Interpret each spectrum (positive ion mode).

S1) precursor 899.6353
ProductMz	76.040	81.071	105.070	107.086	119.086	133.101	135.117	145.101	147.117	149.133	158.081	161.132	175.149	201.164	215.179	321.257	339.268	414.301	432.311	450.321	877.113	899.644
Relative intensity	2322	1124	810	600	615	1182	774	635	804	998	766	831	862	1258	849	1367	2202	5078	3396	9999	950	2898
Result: Ion formula C52H87N2O10+; adduct and structure open. Class: Steroids and steroid derivatives. Estimated probability 1.00. Retention time: 458 s.
Peak assignments: m/z 899.644 C52H87N2O10+ precursor; m/z 432.311 C26H42NO4+; m/z 414.301 C26H40NO3+; m/z 339.268 C24H35O+; m/z 215.179 C16H23+; m/z 201.164 C15H21+; m/z 175.149 C13H19+; m/z 158.081 C7H12NO3+; m/z 149.133 C11H17+; m/z 147.117 C11H15+; m/z 145.101 C11H13+; m/z 135.117 C10H15+; m/z 133.101 C10H13+; m/z 119.086 C9H11+; m/z 107.086 C8H11+; m/z 105.070 C8H9+; m/z 81.071 C6H9+; m/z 76.040 C2H6NO2+

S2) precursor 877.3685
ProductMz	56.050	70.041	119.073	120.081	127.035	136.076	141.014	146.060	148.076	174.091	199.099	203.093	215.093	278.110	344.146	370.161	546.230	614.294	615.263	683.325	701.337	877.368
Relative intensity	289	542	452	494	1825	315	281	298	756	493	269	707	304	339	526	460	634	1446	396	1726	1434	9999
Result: Likely formula C43H50F2N8O10 ([M+H]+, ion C43H51F2N8O10+). Estimated probability 0.93. Retention time: 399 s.
Peak assignments: m/z 877.368 C43H51F2N8O10+ precursor; m/z 146.060 C9H8NO+; m/z 120.081 C8H10N+; m/z 56.050 C3H6N+
Chance of each structure for C43H50F2N8O10 [M+H]+: 0.61 CCC(C(C)OC1OC(C(=O)O)C(O)C(O)C1O)n1ncn(-c2ccc(N3CCN(c4ccc(OCC5COC(Cn6cncn6)(c6ccc(F)cc6F)C5)cc4)CC3)cc2)c1=O; 0.07 CCC(C(C)O)n1ncn(-c2ccc(N3CCN(c4ccc(OCC5COC(Cn6c[n+](C7OC(C(=O)[O-])C(O)C(O)C7O)cn6)(c6ccc(F)cc6F)C5)cc4)CC3)cc2)c1=O; 0.32 something else

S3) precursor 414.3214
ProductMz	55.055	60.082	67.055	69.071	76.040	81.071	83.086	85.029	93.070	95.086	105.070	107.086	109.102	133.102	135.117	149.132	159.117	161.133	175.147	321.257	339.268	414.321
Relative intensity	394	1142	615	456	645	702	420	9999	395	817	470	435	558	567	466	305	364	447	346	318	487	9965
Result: Lipid: CAR 16:1;O (C23H43NO5, [M+H]+). Only the carbons, unsaturation and extra oxygens of the chain are known. Retention time: 477 s.
Peak assignments: m/z 414.321 C23H44NO5+ precursor; m/z 161.133 C12H17+; m/z 135.117 C10H15+; m/z 133.102 C10H13+; m/z 109.102 C8H13+; m/z 107.086 C8H11+; m/z 105.070 C8H9+; m/z 95.086 C7H11+; m/z 85.029 C4H5O2+; m/z 83.086 C6H11+; m/z 81.071 C6H9+; m/z 76.040 C2H6NO2+; m/z 69.071 C5H9+; m/z 67.055 C5H7+; m/z 60.082 C3H10N+

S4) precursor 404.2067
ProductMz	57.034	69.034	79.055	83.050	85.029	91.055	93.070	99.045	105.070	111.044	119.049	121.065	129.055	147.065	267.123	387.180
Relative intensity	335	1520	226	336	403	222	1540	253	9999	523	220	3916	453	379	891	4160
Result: Likely formula C22H26O6 ([M+NH4]+, ion C22H30NO6+). Estimated probability 0.98. Retention time: 487 s.
Peak assignments: m/z 267.123 C14H19O5+; m/z 129.055 C6H9O3+; m/z 121.065 C8H9O+; m/z 111.044 C6H7O2+; m/z 105.070 C8H9+; m/z 93.070 C7H9+; m/z 85.029 C4H5O2+; m/z 69.034 C4H5O+
Chance of each structure for C22H26O6 [M+NH4]+: 0.47 Cc1ccc(C2OC3COC(c4ccc(C)cc4)OC3C(C(O)CO)O2)cc1; 0.06 Cc1cccc(C2OC3COC(c4cccc(C)c4)OC3C(C(O)CO)O2)c1; 0.05 Cc1ccccc1C1OC2COC(c3ccccc3C)OC2C(C(O)CO)O1; 0.04 Cc1ccc(C2OCC(C3OC(c4ccc(C)cc4)OC3C(O)CO)O2)cc1; 0.38 something else

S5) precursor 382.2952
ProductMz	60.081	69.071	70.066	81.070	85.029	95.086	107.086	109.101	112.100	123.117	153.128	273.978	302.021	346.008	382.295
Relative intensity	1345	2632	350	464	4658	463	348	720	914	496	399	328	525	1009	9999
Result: Ion formula C22H40NO4+; adduct and structure open. Estimated probability 1.00. Retention time: 452 s.
Peak assignments: m/z 382.295 C22H40NO4+ precursor; m/z 153.128 C10H17O+; m/z 123.117 C9H15+; m/z 109.101 C8H13+; m/z 107.086 C8H11+; m/z 95.086 C7H11+; m/z 85.029 C4H5O2+; m/z 81.070 C6H9+; m/z 70.066 C4H8N+; m/z 69.071 C5H9+; m/z 60.081 C3H10N+

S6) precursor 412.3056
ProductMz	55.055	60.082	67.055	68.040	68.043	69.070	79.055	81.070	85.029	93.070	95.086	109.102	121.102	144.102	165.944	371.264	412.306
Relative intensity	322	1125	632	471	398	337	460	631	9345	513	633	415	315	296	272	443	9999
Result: acylcarnitine; CAR 16:2;O; C23H41NO5; [M+H]+. Retention time: 439 s.
Peak assignments: m/z 412.306 C23H42NO5+ precursor; m/z 109.102 C8H13+; m/z 95.086 C7H11+; m/z 93.070 C7H9+; m/z 85.029 C4H5O2+; m/z 81.070 C6H9+; m/z 79.055 C6H7+; m/z 67.055 C5H7+; m/z 60.082 C3H10N+

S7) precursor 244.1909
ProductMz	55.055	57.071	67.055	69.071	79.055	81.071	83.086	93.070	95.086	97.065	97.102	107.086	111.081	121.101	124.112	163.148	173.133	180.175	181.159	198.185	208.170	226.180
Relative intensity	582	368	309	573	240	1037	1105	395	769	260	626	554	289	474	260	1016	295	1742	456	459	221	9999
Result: Likely formula C13H25NO3 ([M+H]+, ion C13H26NO3+). Class: Fatty Acyls. Estimated probability 0.99. Retention time: 391 s.
Peak assignments: m/z 226.180 C13H24NO2+; m/z 198.185 C12H24NO+; m/z 181.159 C12H21O+; m/z 180.175 C12H22N+; m/z 163.148 C12H19+; m/z 121.101 C9H13+; m/z 107.086 C8H11+; m/z 97.102 C7H13+; m/z 95.086 C7H11+; m/z 83.086 C6H11+; m/z 81.071 C6H9+; m/z 69.071 C5H9+; m/z 55.055 C4H7+
Chance of each structure for C13H25NO3 [M+H]+: 0.21 13-amino-13-oxotridecanoic acid, NC(=O)CCCCCCCCCCCC(=O)O (in silico); 0.79 something else

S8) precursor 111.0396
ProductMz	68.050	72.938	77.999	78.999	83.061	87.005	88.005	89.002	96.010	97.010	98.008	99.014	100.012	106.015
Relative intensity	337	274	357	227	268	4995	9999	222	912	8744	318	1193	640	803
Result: No confident match or formula. Retention time: 482 s.

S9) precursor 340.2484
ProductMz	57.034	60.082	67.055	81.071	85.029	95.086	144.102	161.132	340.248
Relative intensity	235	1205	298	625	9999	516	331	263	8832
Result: Fragments are those of a acylcarnitine. Mass fits CAR 12:2, C19H33NO4, as [M+H]+. Retention time: 396 s.
Peak assignments: m/z 340.248 C19H34NO4+ precursor; m/z 95.086 C7H11+; m/z 85.029 C4H5O2+; m/z 81.071 C6H9+; m/z 60.082 C3H10N+

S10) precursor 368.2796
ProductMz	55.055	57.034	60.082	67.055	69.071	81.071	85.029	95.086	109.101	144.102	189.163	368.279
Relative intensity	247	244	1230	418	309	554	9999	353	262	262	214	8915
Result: Fragments are those of a acylcarnitine. Mass fits CAR 14:2, C21H37NO4, as [M+H]+. Double-bond position and branching are not determined. Retention time: 443 s.
Peak assignments: m/z 368.279 C21H38NO4+ precursor; m/z 85.029 C4H5O2+; m/z 81.071 C6H9+; m/z 67.055 C5H7+; m/z 60.082 C3H10N+

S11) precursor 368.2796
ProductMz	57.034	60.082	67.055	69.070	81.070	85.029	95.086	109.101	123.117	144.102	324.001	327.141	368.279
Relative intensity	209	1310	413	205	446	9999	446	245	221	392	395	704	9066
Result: Ion formula C21H38NO4+; adduct and structure open. Class: Fatty Acyls. Estimated probability 1.00. Retention time: 477 s.
Peak assignments: m/z 368.279 C21H38NO4+ precursor; m/z 95.086 C7H11+; m/z 85.029 C4H5O2+; m/z 81.070 C6H9+; m/z 67.055 C5H7+; m/z 60.082 C3H10N+

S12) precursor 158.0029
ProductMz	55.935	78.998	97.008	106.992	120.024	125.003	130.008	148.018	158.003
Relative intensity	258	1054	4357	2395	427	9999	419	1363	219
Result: Unknown. Retention time: 419 s.

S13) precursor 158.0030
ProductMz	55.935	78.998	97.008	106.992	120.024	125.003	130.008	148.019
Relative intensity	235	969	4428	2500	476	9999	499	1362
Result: No annotation. Retention time: 401 s.

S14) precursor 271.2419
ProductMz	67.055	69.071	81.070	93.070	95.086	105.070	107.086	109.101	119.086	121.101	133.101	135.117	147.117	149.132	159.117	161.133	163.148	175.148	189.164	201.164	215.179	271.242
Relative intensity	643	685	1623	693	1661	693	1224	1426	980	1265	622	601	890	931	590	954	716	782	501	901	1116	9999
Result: Ion formula C20H31+; adduct and structure open. Estimated probability 1.00. Retention time: 487 s.
Peak assignments: m/z 271.242 C20H31+ precursor; m/z 215.179 C16H23+; m/z 201.164 C15H21+; m/z 189.164 C14H21+; m/z 175.148 C13H19+; m/z 163.148 C12H19+; m/z 161.133 C12H17+; m/z 159.117 C12H15+; m/z 149.132 C11H17+; m/z 147.117 C11H15+; m/z 135.117 C10H15+; m/z 133.101 C10H13+; m/z 121.101 C9H13+; m/z 119.086 C9H11+; m/z 109.101 C8H13+; m/z 107.086 C8H11+; m/z 105.070 C8H9+; m/z 95.086 C7H11+; m/z 93.070 C7H9+; m/z 81.070 C6H9+; m/z 69.071 C5H9+; m/z 67.055 C5H7+

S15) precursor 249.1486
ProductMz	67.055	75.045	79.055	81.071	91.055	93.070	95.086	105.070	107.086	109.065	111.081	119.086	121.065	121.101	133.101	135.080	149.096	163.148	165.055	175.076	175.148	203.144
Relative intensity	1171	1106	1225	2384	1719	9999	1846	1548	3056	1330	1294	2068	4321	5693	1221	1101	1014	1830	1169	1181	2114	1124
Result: Likely formula C15H20O3 ([M+H]+, ion C15H21O3+). Estimated probability 0.75. Retention time: 460 s.
Peak assignments: m/z 203.144 C14H19O+; m/z 175.148 C13H19+; m/z 175.076 C11H11O2+; m/z 165.055 C9H9O3+; m/z 163.148 C12H19+; m/z 149.096 C10H13O+; m/z 135.080 C9H11O+; m/z 133.101 C10H13+; m/z 121.101 C9H13+; m/z 121.065 C8H9O+; m/z 119.086 C9H11+; m/z 111.081 C7H11O+; m/z 109.065 C7H9O+; m/z 107.086 C8H11+; m/z 105.070 C8H9+; m/z 95.086 C7H11+; m/z 93.070 C7H9+; m/z 91.055 C7H7+; m/z 81.071 C6H9+; m/z 79.055 C6H7+; m/z 75.045 C3H7O2+; m/z 67.055 C5H7+

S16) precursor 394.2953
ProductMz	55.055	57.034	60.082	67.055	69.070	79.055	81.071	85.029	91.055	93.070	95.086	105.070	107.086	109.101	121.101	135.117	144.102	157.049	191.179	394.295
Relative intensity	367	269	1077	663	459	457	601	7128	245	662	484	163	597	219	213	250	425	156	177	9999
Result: Ion formula C23H40NO4+; adduct and structure open. Class: Fatty Acyls. Estimated probability 1.00. Retention time: 483 s.
Peak assignments: m/z 394.295 C23H40NO4+ precursor; m/z 144.102 C7H14NO2+; m/z 107.086 C8H11+; m/z 95.086 C7H11+; m/z 93.070 C7H9+; m/z 85.029 C4H5O2+; m/z 81.071 C6H9+; m/z 79.055 C6H7+; m/z 69.070 C5H9+; m/z 67.055 C5H7+; m/z 60.082 C3H10N+; m/z 55.055 C4H7+

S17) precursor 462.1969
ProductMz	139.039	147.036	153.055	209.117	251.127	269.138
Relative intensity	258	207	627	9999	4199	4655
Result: Likely formula C20H28O11 ([M+NH4]+, ion C20H32NO11+). Estimated probability 0.97. Retention time: 404 s.
Peak assignments: m/z 209.117 C12H17O3+; m/z 153.055 C8H9O3+

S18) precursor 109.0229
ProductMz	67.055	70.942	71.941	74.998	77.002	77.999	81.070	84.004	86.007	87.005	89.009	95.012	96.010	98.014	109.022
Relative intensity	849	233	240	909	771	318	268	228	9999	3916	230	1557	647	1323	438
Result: Not annotated. Retention time: 463 s.

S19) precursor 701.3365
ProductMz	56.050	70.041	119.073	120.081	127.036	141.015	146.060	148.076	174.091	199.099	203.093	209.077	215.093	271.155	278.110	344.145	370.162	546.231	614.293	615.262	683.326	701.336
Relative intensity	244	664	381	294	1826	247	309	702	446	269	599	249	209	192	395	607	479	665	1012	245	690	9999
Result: Neutral formula C37H42F2N8O4 ([M+H]+); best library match Posaconazole, SMILES CCC(C(C)O)n1ncn(-c2ccc(N3CCN(c4ccc(OCC5COC(Cn6cncn6)(c6ccc(F)cc6F)C5)cc4)CC3)cc2)c1=O. A positional isomer or stereoisomer could give the same spectrum. (Diazinanes). Retention time: 459 s.
Peak assignments: m/z 701.336 C37H43F2N8O4+ precursor; m/z 546.231 C28H28F2N8O2+•; m/z 278.110 C17H13FN3+; m/z 215.093 C11H11N4O+; m/z 203.093 C10H11N4O+; m/z 148.076 C9H10NO+; m/z 146.060 C9H8NO+; m/z 127.036 C7H5F2+; m/z 120.081 C8H10N+; m/z 56.050 C3H6N+

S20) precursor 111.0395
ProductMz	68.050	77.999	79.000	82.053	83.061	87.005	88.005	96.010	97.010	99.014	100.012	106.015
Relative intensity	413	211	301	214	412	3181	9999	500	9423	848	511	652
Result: Unassigned. Retention time: 431 s.

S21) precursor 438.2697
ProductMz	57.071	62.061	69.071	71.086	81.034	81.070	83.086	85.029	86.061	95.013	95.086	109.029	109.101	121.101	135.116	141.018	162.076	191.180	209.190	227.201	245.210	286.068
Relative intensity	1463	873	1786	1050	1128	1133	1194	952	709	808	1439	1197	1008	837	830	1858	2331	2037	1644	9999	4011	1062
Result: Ion formula C20H40NO9+; adduct and structure open. Estimated probability 0.97. Retention time: 430 s.
Peak assignments: m/z 227.201 C14H27O2+; m/z 209.190 C14H25O+; m/z 191.180 C14H23+; m/z 162.076 C6H12NO4+; m/z 141.018 C6H5O4+; m/z 121.101 C9H13+; m/z 109.101 C8H13+; m/z 109.029 C6H5O2+; m/z 95.086 C7H11+; m/z 95.013 C5H3O2+; m/z 85.029 C4H5O2+; m/z 83.086 C6H11+; m/z 81.070 C6H9+; m/z 81.034 C5H5O+; m/z 71.086 C5H11+; m/z 69.071 C5H9+; m/z 57.071 C4H9+

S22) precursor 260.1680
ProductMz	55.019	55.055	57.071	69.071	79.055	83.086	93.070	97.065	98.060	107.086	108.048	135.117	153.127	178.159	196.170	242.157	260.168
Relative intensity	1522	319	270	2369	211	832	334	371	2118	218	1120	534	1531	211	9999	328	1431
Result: Likely formula C13H25NO2S ([M+H]+, ion C13H26NO2S+). Estimated probability 0.97. Retention time: 406 s.
Peak assignments: m/z 260.168 C13H26NO2S+ precursor; m/z 196.170 C12H22NO+; m/z 153.127 C10H17O+; m/z 135.117 C10H15+; m/z 108.048 C3H10NOS+; m/z 98.060 C5H8NO+; m/z 83.086 C6H11+; m/z 69.071 C5H9+; m/z 55.019 C3H3O+

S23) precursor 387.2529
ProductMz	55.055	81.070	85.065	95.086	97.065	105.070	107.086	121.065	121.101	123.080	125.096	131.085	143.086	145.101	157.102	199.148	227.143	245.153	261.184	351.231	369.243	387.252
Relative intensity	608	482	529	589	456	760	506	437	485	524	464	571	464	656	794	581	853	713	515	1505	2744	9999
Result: Ion formula C24H35O4+; adduct and structure open. Class: Steroids and steroid derivatives. Estimated probability 1.00. Retention time: 452 s.
Peak assignments: m/z 387.252 C24H35O4+ precursor; m/z 369.243 C24H33O3+; m/z 227.143 C16H19O+; m/z 199.148 C15H19+; m/z 157.102 C12H13+; m/z 145.101 C11H13+; m/z 143.086 C11H11+; m/z 131.085 C10H11+; m/z 125.096 C8H13O+; m/z 123.080 C8H11O+; m/z 121.101 C9H13+; m/z 121.065 C8H9O+; m/z 107.086 C8H11+; m/z 105.070 C8H9+; m/z 97.065 C6H9O+; m/z 95.086 C7H11+; m/z 85.065 C5H9O+; m/z 81.070 C6H9+; m/z 55.055 C4H7+

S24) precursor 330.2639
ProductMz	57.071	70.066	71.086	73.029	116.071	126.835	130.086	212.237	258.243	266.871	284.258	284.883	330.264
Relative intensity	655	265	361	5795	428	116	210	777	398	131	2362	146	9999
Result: Ion formula C18H36NO4+; adduct and structure open. Class: Carboxylic acids and derivatives. Estimated probability 0.96. Retention time: 466 s.
Peak assignments: m/z 330.264 C18H36NO4+ precursor; m/z 258.243 C15H32NO2+; m/z 212.237 C14H30N+; m/z 116.071 C5H10NO2+; m/z 73.029 C3H5O2+; m/z 71.086 C5H11+; m/z 70.066 C4H8N+; m/z 57.071 C4H9+

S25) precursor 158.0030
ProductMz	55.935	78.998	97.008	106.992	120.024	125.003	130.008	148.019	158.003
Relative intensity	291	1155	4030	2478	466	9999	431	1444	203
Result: Unknown. Retention time: 450 s.

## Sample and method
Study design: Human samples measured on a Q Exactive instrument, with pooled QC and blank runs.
Run details: run type: pooled QC; method: Q Exactive
Data set: data grenoble-08-06-2020-blabla
MassIVE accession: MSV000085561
